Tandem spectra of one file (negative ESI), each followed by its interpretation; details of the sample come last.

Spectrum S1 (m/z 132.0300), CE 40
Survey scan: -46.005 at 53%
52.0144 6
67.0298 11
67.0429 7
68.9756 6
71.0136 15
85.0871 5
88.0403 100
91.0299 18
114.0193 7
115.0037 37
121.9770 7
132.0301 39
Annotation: Ion formula C4H6NO4-; adduct and structure open. Class: Carboxylic acids and derivatives. Confidence 1.00. RT = 19.0 min.
Peak formulas, by exact mass: 132.0301 = precursor | 115.0037 = C4H3O4- (loss of NH3) | 114.0193 = C4H4NO3- (loss of H2O) | 88.0403 = C3H6NO2- (loss of CO2) | 71.0136 = C3H3O2- (loss of CH3NO2)

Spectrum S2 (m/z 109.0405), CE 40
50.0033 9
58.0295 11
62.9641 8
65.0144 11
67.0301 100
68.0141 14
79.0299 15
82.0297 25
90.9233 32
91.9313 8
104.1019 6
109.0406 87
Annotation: Ion C5H5N2O-, likely [M-H]- of C5H6N2O; structure open. Confidence 0.96. RT = 19.0 min.
Chance of each structure for C5H6N2O [M-H]-: N-[(Z)-2-cyanoethenyl]acetamide, CC(=O)NC=CC#N: 48% | N-(1-cyanoethenyl)acetamide, C=C(C#N)NC(C)=O: 8% | 1-acetylaziridine-2-carbonitrile, CC(=O)N1CC1C#N: 4% | 2-(2,5-dihydro-1,2-oxazol-3-yl)acetonitrile, N#CCC1=CCON1: 3% | none of these: 37%
Peak formulas, by exact mass: 109.0406 = precursor | 82.0297 = C4H4NO- (loss of HCN) | 79.0299 = C4H3N2- (loss of CH2O) | 68.0141 = C3H2NO- (loss of C2H3N) | 67.0301 = C3H3N2- (loss of C2H2O) | 65.0144 = C3HN2- (loss of C2H4O) | 50.0033 = C3N- (loss of C2H5NO)

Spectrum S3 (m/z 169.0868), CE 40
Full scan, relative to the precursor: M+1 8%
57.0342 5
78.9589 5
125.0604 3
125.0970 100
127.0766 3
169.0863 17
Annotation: Ion C9H13O3-, likely [M-H]- of C9H14O3; structure open. Confidence 0.93. RT = 19.0 min.
Peak formulas, by exact mass: 169.0863 = precursor | 125.0970 = C8H13O- (loss of CO2) | 57.0342 = C3H5O-

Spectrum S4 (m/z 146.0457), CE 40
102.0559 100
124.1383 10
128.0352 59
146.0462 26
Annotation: Ion formula C5H8NO4-; adduct and structure open. Confidence 1.00. RT = 19.0 min.
Peak formulas, by exact mass: 146.0462 = precursor | 128.0352 = C5H6NO3- (loss of H2O) | 102.0559 = C4H8NO2- (loss of CO2)

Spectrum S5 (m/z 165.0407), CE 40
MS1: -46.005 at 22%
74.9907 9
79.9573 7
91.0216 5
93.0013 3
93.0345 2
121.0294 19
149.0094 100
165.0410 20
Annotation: No confident match or formula. RT = 19.0 min

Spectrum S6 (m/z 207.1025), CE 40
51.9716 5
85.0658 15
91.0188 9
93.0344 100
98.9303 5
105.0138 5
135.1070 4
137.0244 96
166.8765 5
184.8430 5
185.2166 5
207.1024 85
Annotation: Ion C12H15O3-, likely [M-H]- of C12H16O3; structure open. Confidence 0.99. RT = 19.0 min.
Chance of each structure for C12H16O3 [M-H]-: Isoamyl salicylate, CC(C)CCOC(=O)c1ccccc1O: 35% | Amyl salicylate, CCCCCOC(=O)c1ccccc1O: 21% | 2-methylbutyl 2-hydroxybenzoate, CCC(C)COC(=O)c1ccccc1O: 4% | none of these: 40%
Peak formulas, by exact mass: 207.1024 = precursor | 137.0244 = C7H5O3- (loss of C5H10) | 93.0344 = C6H5O- | 85.0658 = C5H9O-

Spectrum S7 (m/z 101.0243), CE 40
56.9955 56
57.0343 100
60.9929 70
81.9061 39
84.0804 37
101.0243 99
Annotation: Ion formula C4H5O3-; adduct and structure open. Confidence 1.00. RT = 19.1 min.
Peak formulas, by exact mass: 101.0243 = precursor | 60.9929 = CHO3- (loss of C3H4) | 57.0343 = C3H5O- (loss of CO2)

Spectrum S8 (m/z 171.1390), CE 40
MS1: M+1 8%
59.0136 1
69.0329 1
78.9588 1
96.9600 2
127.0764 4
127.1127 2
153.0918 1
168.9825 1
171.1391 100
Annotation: Ion C10H19O2-, likely [M-H]- of C10H20O2; structure open. Confidence 0.97. RT = 19.1 min.
Peak formulas, by exact mass: 171.1391 = precursor | 127.1127 = C8H15O- (loss of C2H4O) | 127.0764 = C7H11O2- (loss of C3H8) | 59.0136 = C2H3O2-

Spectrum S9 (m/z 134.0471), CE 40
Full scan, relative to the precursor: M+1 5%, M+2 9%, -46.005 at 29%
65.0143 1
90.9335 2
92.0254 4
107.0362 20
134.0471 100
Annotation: Ion formula C5H4N5-; adduct and structure open. Confidence 1.00. RT = 19.1 min.
Peak formulas, by exact mass: 134.0471 = precursor | 107.0362 = C4H3N4- (loss of HCN) | 92.0254 = C4H2N3- (loss of CH2N2)

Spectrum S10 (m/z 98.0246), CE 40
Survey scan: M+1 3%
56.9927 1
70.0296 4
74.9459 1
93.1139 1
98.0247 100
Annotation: Ion formula C4H4NO2-; adduct and structure open. Confidence 1.00. RT = 19.1 min.
Peak formulas, by exact mass: 98.0247 = precursor | 70.0296 = C3H4NO- (loss of CO)

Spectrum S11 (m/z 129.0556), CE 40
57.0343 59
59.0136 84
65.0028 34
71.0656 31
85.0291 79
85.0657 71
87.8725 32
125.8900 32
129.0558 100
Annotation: Ion formula C6H9O3-; adduct and structure open. Confidence 1.00. RT = 19.1 min.
Peak formulas, by exact mass: 129.0558 = precursor | 85.0657 = C5H9O- (loss of CO2) | 85.0291 = C4H5O2- (loss of C2H4O) | 65.0028 = C4HO- (loss of C2H8O2) | 59.0136 = C2H3O2- (loss of C4H6O) | 57.0343 = C3H5O- (loss of C3H4O2)

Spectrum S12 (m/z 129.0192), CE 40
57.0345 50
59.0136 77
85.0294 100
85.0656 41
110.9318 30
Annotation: Ion formula C5H5O4-; adduct and structure open. Confidence 1.00. RT = 19.1 min.
Peak formulas, by exact mass: 85.0294 = C4H5O2- (loss of CO2) | 59.0136 = C2H3O2- (loss of C3H2O2) | 57.0345 = C3H5O- (loss of C2O3)

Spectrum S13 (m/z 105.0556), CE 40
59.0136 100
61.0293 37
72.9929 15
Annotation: Ion C4H9O3-, likely [M-H]- of C4H10O3; structure open. Confidence 0.95. RT = 19.1 min.
Chance of each structure for C4H10O3 [M-H]-: Diethylene glycol, OCCOCCO: 11% | 2-hydroperoxybutan-1-ol, CCC(CO)OO: 6% | 1-Deoxy-threitol, CC(O)C(O)CO: 4% | 3-hydroperoxybutan-2-ol, CC(O)C(C)OO: 4% | none of these: 75%
Peak formulas, by exact mass: 61.0293 = C2H5O2- (loss of C2H4O) | 59.0136 = C2H3O2- (loss of C2H6O)

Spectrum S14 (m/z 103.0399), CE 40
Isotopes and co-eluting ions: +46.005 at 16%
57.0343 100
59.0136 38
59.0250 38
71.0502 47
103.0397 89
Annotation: Ion formula C4H7O3-; adduct and structure open. Confidence 1.00. RT = 19.2 min.
Peak formulas, by exact mass: 103.0397 = precursor | 59.0136 = C2H3O2- (loss of C2H4O) | 57.0343 = C3H5O- (loss of CH2O2)

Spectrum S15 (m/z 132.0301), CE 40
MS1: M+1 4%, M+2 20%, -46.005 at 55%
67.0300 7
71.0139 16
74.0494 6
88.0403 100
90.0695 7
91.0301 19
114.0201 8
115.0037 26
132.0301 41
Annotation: Ion formula C4H6NO4-; adduct and structure open. Class: Carboxylic acids and derivatives. Confidence 1.00. RT = 19.2 min.
Peak formulas, by exact mass: 132.0301 = precursor | 115.0037 = C4H3O4- (loss of NH3) | 114.0201 = C4H4NO3- (loss of H2O) | 88.0403 = C3H6NO2- (loss of CO2) | 71.0139 = C3H3O2- (loss of CH3NO2)

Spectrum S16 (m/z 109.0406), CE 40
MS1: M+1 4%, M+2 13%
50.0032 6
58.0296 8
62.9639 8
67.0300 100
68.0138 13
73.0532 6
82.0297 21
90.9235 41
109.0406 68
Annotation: Ion C5H5N2O-, likely [M-H]- of C5H6N2O; structure open. Confidence 0.99. RT = 19.2 min.
Chance of each structure for C5H6N2O [M-H]-: 1-Acetylimidazole, CC(=O)n1ccnc1: 30% | 1-acetylaziridine-2-carbonitrile, CC(=O)N1CC1C#N: 10% | N-[(Z)-2-cyanoethenyl]acetamide, CC(=O)NC=CC#N: 7% | N-(1-cyanoethenyl)acetamide, C=C(C#N)NC(C)=O: 4% | none of these: 49%
Peak formulas, by exact mass: 109.0406 = precursor | 82.0297 = C4H4NO- (loss of HCN) | 68.0138 = C3H2NO- (loss of C2H3N) | 67.0300 = C3H3N2- (loss of C2H2O) | 50.0032 = C3N- (loss of C2H5NO)

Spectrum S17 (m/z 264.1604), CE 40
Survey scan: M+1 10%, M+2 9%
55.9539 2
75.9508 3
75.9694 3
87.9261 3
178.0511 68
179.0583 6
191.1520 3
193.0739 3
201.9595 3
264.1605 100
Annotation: Ion C15H22NO3-, likely [M-H]- of C15H23NO3; structure open. Confidence 0.96. RT = 19.2 min.
Peak formulas, by exact mass: 264.1605 = precursor | 178.0511 = C9H8NO3- (loss of C6H14)

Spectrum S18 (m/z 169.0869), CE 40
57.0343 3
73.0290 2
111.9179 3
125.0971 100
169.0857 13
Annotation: Ion C9H13O3-, likely [M-H]- of C9H14O3; structure open. Confidence 0.91. RT = 19.2 min.
Chance of each structure for C9H14O3 [M-H]-: 5-pentanoyloxolan-2-one, CCCCC(=O)C1CCC(=O)O1: 10% | 2-acetyl-5-methylcyclopentane-1-carboxylic acid, CC(=O)C1CCC(C)C1C(=O)O: 4% | none of these: 86%
Peak formulas, by exact mass: 169.0857 = precursor | 125.0971 = C8H13O- (loss of CO2)

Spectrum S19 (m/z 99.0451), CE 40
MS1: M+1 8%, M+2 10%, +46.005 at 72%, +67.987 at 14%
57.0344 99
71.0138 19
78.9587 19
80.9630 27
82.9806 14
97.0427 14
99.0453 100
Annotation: Ion C5H7O2-, likely [M-H]- of C5H8O2; structure open. Class: Organooxygen compounds. Confidence 0.96. RT = 19.2 min.
Chance of each structure for C5H8O2 [M-H]-: penta-1,4-diene-2,4-diol, C=C(O)CC(=C)O: 30% | none of these: 70%
Peak formulas, by exact mass: 99.0453 = precursor | 71.0138 = C3H3O2- (loss of C2H4) | 57.0344 = C3H5O- (loss of C2H2O)

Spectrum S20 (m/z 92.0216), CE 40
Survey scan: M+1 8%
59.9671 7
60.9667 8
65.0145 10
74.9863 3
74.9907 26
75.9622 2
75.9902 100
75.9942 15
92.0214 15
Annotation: No confident match or formula. RT = 19.2 min

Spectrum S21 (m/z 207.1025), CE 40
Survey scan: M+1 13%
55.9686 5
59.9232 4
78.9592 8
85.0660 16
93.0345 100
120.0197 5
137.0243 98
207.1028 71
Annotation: Ion C12H15O3-, likely [M-H]- of C12H16O3; structure open. Class: Benzene and substituted derivatives. Confidence 1.00. RT = 19.2 min.
Chance of each structure for C12H16O3 [M-H]-: Isoamyl salicylate, CC(C)CCOC(=O)c1ccccc1O: 35% | Amyl salicylate, CCCCCOC(=O)c1ccccc1O: 21% | 2-methylbutyl 2-hydroxybenzoate, CCC(C)COC(=O)c1ccccc1O: 4% | none of these: 40%
Peak formulas, by exact mass: 207.1028 = precursor | 137.0243 = C7H5O3- (loss of C5H10) | 93.0345 = C6H5O- | 85.0660 = C5H9O-

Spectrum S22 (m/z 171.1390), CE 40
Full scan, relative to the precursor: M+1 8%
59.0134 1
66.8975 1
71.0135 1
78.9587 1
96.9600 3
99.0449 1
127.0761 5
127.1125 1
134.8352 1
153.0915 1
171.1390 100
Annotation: Ion C10H19O2-, likely [M-H]- of C10H20O2; structure open. Confidence 0.97. RT = 19.3 min.
Peak formulas, by exact mass: 171.1390 = precursor | 127.1125 = C8H15O- (loss of C2H4O) | 127.0761 = C7H11O2- (loss of C3H8) | 99.0449 = C5H7O2- (loss of C5H12) | 71.0135 = C3H3O2- | 59.0134 = C2H3O2-

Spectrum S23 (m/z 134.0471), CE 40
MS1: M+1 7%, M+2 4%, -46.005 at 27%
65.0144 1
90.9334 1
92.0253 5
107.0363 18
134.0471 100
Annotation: Ion formula C5H4N5-; adduct and structure open. Confidence 1.00. RT = 19.3 min.
Peak formulas, by exact mass: 134.0471 = precursor | 107.0363 = C4H3N4- (loss of HCN) | 92.0253 = C4H2N3- (loss of CH2N2) | 65.0144 = C3HN2- (loss of C2H3N3)

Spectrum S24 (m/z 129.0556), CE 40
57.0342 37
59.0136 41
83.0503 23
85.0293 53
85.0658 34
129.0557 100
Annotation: Ion formula C6H9O3-; adduct and structure open. Confidence 1.00. RT = 19.3 min.
Peak formulas, by exact mass: 129.0557 = precursor | 85.0658 = C5H9O- (loss of CO2) | 85.0293 = C4H5O2- (loss of C2H4O) | 83.0503 = C5H7O- (loss of CH2O2) | 59.0136 = C2H3O2- (loss of C4H6O) | 57.0342 = C3H5O- (loss of C3H4O2)

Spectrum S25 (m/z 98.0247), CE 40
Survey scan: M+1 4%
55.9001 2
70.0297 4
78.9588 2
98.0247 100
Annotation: Ion formula C4H4NO2-; adduct and structure open. Confidence 1.00. RT = 19.3 min.
Peak formulas, by exact mass: 98.0247 = precursor | 70.0297 = C3H4NO- (loss of CO)

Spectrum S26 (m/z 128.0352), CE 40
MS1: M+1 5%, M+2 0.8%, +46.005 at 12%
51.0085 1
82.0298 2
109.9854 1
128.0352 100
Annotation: Ion formula C5H6NO3-; adduct and structure open. Confidence 1.00. RT = 19.3 min.
Peak formulas, by exact mass: 128.0352 = precursor | 82.0298 = C4H4NO- (loss of CH2O2) | 51.0085 = H3O3- (loss of C5H3N)

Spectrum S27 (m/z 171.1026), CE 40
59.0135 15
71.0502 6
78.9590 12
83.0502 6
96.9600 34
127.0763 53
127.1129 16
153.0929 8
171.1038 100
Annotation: Ion formula C9H15O3-; adduct and structure open. Confidence 0.99. RT = 19.3 min.
Peak formulas, by exact mass: 171.1038 = precursor | 153.0929 = C9H13O2- (loss of H2O) | 127.1129 = C8H15O- (loss of CO2) | 127.0763 = C7H11O2- (loss of C2H4O) | 83.0502 = C5H7O- (loss of C4H8O2) | 71.0502 = C4H7O- | 59.0135 = C2H3O2-

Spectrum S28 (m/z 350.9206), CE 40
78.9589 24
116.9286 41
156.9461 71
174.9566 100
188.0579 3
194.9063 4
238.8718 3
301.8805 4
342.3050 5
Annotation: Unassigned. RT = 19.4 min

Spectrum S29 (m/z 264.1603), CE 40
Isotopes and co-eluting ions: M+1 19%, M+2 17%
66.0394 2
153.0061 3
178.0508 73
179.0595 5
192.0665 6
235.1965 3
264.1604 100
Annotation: Ion C15H22NO3-, likely [M-H]- of C15H23NO3; structure open. Confidence 0.99. RT = 19.4 min.
Peak formulas, by exact mass: 264.1604 = precursor | 192.0665 = C10H10NO3- (loss of C5H12) | 178.0508 = C9H8NO3- (loss of C6H14)

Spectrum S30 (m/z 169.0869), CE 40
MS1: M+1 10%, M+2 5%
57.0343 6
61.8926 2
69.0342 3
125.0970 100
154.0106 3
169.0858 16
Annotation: Ion C9H13O3-, likely [M-H]- of C9H14O3; structure open. Confidence 0.93. RT = 19.4 min.
Chance of each structure for C9H14O3 [M-H]-: CC(=O)C1CC(C(=O)O)C1(C)C: 7% | 2,2-dimethyl-4-oxocyclohexane-1-carboxylic acid, CC1(C)CC(=O)CCC1C(=O)O: 6% | 2,2-dimethyl-5-oxocyclohexane-1-carboxylic acid, CC1(C)CCC(=O)CC1C(=O)O: 6% | none of these: 81%
Peak formulas, by exact mass: 169.0858 = precursor | 125.0970 = C8H13O- (loss of CO2) | 57.0343 = C3H5O-

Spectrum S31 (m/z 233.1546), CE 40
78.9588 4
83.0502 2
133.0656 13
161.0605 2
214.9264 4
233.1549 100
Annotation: Ion formula C15H21O2-; adduct and structure open. Confidence 0.99. RT = 19.4 min.
Peak formulas, by exact mass: 233.1549 = precursor | 161.0605 = C10H9O2- (loss of C5H12) | 133.0656 = C9H9O- | 83.0502 = C5H7O-

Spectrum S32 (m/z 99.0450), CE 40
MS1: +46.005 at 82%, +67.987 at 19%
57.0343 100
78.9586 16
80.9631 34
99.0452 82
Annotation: Ion C5H7O2-, likely [M-H]- of C5H8O2; structure open. Class: Organooxygen compounds. Confidence 0.98. RT = 19.4 min.
Chance of each structure for C5H8O2 [M-H]-: penta-1,4-diene-2,4-diol, C=C(O)CC(=C)O: 30% | none of these: 70%
Peak formulas, by exact mass: 99.0452 = precursor | 57.0343 = C3H5O- (loss of C2H2O)

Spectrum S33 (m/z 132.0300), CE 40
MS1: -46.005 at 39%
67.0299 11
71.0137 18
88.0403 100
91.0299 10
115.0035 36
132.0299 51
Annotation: Ion formula C4H6NO4-; adduct and structure open. Class: Carboxylic acids and derivatives. Confidence 1.00. RT = 19.4 min.
Peak formulas, by exact mass: 132.0299 = precursor | 115.0035 = C4H3O4- (loss of NH3) | 88.0403 = C3H6NO2- (loss of CO2) | 71.0137 = C3H3O2- (loss of CH3NO2)

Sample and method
Acquired on: Thermo Q Exactive HF-X Orbitrap
This injection: method: data-dependent MS/MS, negative mode; run type: pooled QC; chromatography: HILIC; SeQuant ZIC- pHILIC (150 x 2.1mm,5um); material: Brain
Study: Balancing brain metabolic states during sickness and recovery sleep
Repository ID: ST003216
